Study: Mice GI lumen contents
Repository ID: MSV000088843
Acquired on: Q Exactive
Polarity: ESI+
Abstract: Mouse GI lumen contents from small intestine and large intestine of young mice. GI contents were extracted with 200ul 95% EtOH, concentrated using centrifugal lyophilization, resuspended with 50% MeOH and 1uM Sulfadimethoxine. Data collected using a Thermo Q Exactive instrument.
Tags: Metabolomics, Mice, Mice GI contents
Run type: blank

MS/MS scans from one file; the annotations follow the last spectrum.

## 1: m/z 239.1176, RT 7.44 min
52.9711 ... 46
59.0495 ... 57 = C3H7O+
60.0449 ... 44 = C2H6NO+
89.0597 ... 61
100.1120 ... 179
146.0601 ... 260 = C9H8NO+ (loss of C6H7N)
147.0678 ... 327 = C9H9NO+•
160.0751 ... 62 = C10H10NO+ (loss of C5H5N)
167.9638 ... 54
198.0919 ... 79 = C13H12NO+ (loss of C2H3N)
199.0849 ... 56
236.9327 ... 53
239.1176 ... 999 = C15H15N2O+ precursor
## 2: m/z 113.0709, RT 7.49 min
54.0343 ... 117 = C3H4N+ (loss of C2H5NO)
58.0655 ... 20
69.0450 ... 47 = C3H5N2+ (loss of C2H4O)
70.0654 ... 60 = C4H8N+ (loss of HNCO)
71.0606 ... 72 = C3H7N2+ (loss of C2H2O)
83.0604 ... 999 = C4H7N2+ (loss of CH2O)
84.0637 ... 51
95.0603 ... 43 = C5H7N2+ (loss of H2O)
96.0807 ... 33
97.0760 ... 28
113.0709 ... 140 = C5H9N2O+ precursor
## 3: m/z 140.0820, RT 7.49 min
56.0499 ... 31
57.0452 ... 68 = C2H5N2+ (loss of C4H5NO)
58.0292 ... 93 = C2H4NO+ (loss of C4H6N2)
59.0608 ... 29
70.0654 ... 23
71.0606 ... 44 = C3H7N2+ (loss of C3H3NO)
72.0446 ... 30
81.0448 ... 48 = C4H5N2+ (loss of C2H5NO)
82.0652 ... 25
95.0603 ... 96 = C5H7N2+ (loss of CH3NO)
97.0761 ... 38
98.0713 ... 999 = C4H8N3+ (loss of C2H2O)
98.0964 ... 21
99.0552 ... 199 = C4H7N2O+ (loss of C2H3N)
99.0745 ... 47
99.0916 ... 43
100.0504 ... 24
116.9719 ... 41
122.0713 ... 494 = C6H8N3+ (loss of H2O)
123.0747 ... 44
123.0917 ... 24
140.0820 ... 450 = C6H10N3O+ precursor
## 4: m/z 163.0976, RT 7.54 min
54.0343 ... 496 = C3H4N+
68.0497 ... 31
80.0371 ... 63
81.0448 ... 484 = C4H5N2+ (loss of C4H6N2)
82.0526 ... 593
83.0559 ... 32
83.0604 ... 56 = C4H7N2+ (loss of C4H4N2)
95.0603 ... 104 = C5H7N2+ (loss of C3H4N2)
97.0760 ... 89 = C5H9N2+ (loss of C3H2N2)
98.0712 ... 32
107.0602 ... 39
120.0557 ... 32
121.0634 ... 164 = C6H7N3+•
121.0760 ... 34
122.0713 ... 999 = C6H8N3+ (loss of C2H3N)
123.0666 ... 79 = C5H7N4+ (loss of C3H4)
123.0791 ... 530 = C6H9N3+•
124.0826 ... 39
124.0870 ... 150 = C6H10N3+ (loss of C2HN)
136.0871 ... 215 = C7H10N3+ (loss of HCN)
140.0820 ... 163
163.0977 ... 669 = C8H11N4+ precursor
## 5: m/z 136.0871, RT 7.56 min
54.0343 ... 108 = C3H4N+ (loss of C4H6N2)
55.0295 ... 172 = C2H3N2+ (loss of C5H7N)
55.0421 ... 182
56.0499 ... 83 = C3H6N+ (loss of C4H4N2)
68.0497 ... 184 = C4H6N+ (loss of C3H4N2)
69.0450 ... 95 = C3H5N2+ (loss of C4H5N)
81.0448 ... 53 = C4H5N2+ (loss of C3H5N)
83.0604 ... 92 = C4H7N2+ (loss of C3H3N)
93.0447 ... 203 = C5H5N2+ (loss of C2H5N)
94.0479 ... 47
94.0525 ... 159 = C5H6N2+•
95.0603 ... 829 = C5H7N2+ (loss of C2H3N)
96.0555 ... 581 = C4H6N3+ (loss of C3H4)
96.0681 ... 340
97.0760 ... 63 = C5H9N2+ (loss of C2HN)
108.0556 ... 48 = C5H6N3+ (loss of C2H4)
108.0682 ... 106 = C6H8N2+•
109.0761 ... 398 = C6H9N2+ (loss of HCN)
110.0713 ... 81 = C5H8N3+ (loss of C2H2)
111.0553 ... 70
134.0714 ... 204
136.0871 ... 999 = C7H10N3+ precursor
## 6: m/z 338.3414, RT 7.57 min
55.0547 ... 228 = C4H7+
57.0703 ... 451 = C4H9+
67.0545 ... 182 = C5H7+
69.0702 ... 688 = C5H9+
71.0858 ... 321 = C5H11+
81.0699 ... 362 = C6H9+
83.0856 ... 611 = C6H11+
95.0855 ... 381 = C7H11+
97.0648 ... 176 = C6H9O+
97.1012 ... 606 = C7H13+
100.0755 ... 243 = C5H10NO+
109.1013 ... 235 = C8H13+
111.1167 ... 263 = C8H15+
114.0915 ... 183 = C6H12NO+
121.1012 ... 324
125.0964 ... 194 = C8H13O+
128.1072 ... 150 = C7H14NO+
135.1170 ... 295 = C10H15+
149.1326 ... 228 = C11H17+
303.3048 ... 290 = C22H39+ (loss of H2O + NH3)
321.3149 ... 413 = C22H41O+ (loss of NH3)
338.3418 ... 999 = C22H44NO+ precursor
## 7: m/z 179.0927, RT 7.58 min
68.0497 ... 39
95.0603 ... 210 = C5H7N2+ (loss of C3H4N2O)
96.0555 ... 41 = C4H6N3+ (loss of C4H5NO)
110.0713 ... 39
116.9719 ... 55
120.0557 ... 52 = C6H6N3+ (loss of C2H5NO)
136.0871 ... 28
137.0823 ... 999 = C6H9N4+ (loss of C2H2O)
138.0664 ... 22
138.0856 ... 67
138.1026 ... 23
139.0979 ... 21
139.9881 ... 27
161.0819 ... 37
179.0927 ... 156 = C8H11N4O+ precursor
## 8: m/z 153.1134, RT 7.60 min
59.0607 ... 70 = C2H7N2+ (loss of C5H6N2)
68.0497 ... 85 = C4H6N+ (loss of C3H7N3)
69.0449 ... 56 = C3H5N2+ (loss of C4H8N2)
70.0653 ... 212 = C4H8N+ (loss of C3H5N3)
71.0606 ... 145 = C3H7N2+ (loss of C4H6N2)
72.0810 ... 59 = C4H10N+ (loss of C3H3N3)
83.0604 ... 120 = C4H7N2+ (loss of C3H6N2)
85.0760 ... 119 = C4H9N2+ (loss of C3H4N2)
88.0042 ... 101
89.0019 ... 192
95.0602 ... 245 = C5H7N2+ (loss of C2H6N2)
97.0759 ... 100 = C5H9N2+ (loss of C2H4N2)
109.0760 ... 93 = C6H9N2+ (loss of CH4N2)
110.0713 ... 572 = C5H8N3+ (loss of C2H5N)
111.0791 ... 822
111.0917 ... 277 = C6H11N2+ (loss of CH2N2)
112.0869 ... 999 = C5H10N3+ (loss of C2H3N)
113.0709 ... 57
122.0713 ... 95 = C6H8N3+ (loss of CH5N)
124.0871 ... 71 = C6H10N3+ (loss of CH3N)
136.0871 ... 355 = C7H10N3+ (loss of NH3)
153.1134 ... 465 = C7H13N4+ precursor

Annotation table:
1 (239.1176): Likely formula C15H14N2O ([M+H]+, ion C15H15N2O+).
2 (113.0709): Ion formula C5H9N2O+; adduct and structure open.
3 (140.0820): Ion formula C6H10N3O+; adduct and structure open. Likely class: Organonitrogen compounds. (p = 0.99)
4 (163.0976): Ion formula C8H11N4+; adduct and structure open. (p = 1.00)
5 (136.0871): Ion formula C7H10N3+; adduct and structure open. (p = 0.94)
6 (338.3414): FA 22:1 amide, C22H43NO, [M+H]+ (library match). Class: fatty acid amide.
7 (179.0927): Ion formula C8H11N4O+; adduct and structure open.
8 (153.1134): Ion formula C7H13N4+; adduct and structure open.
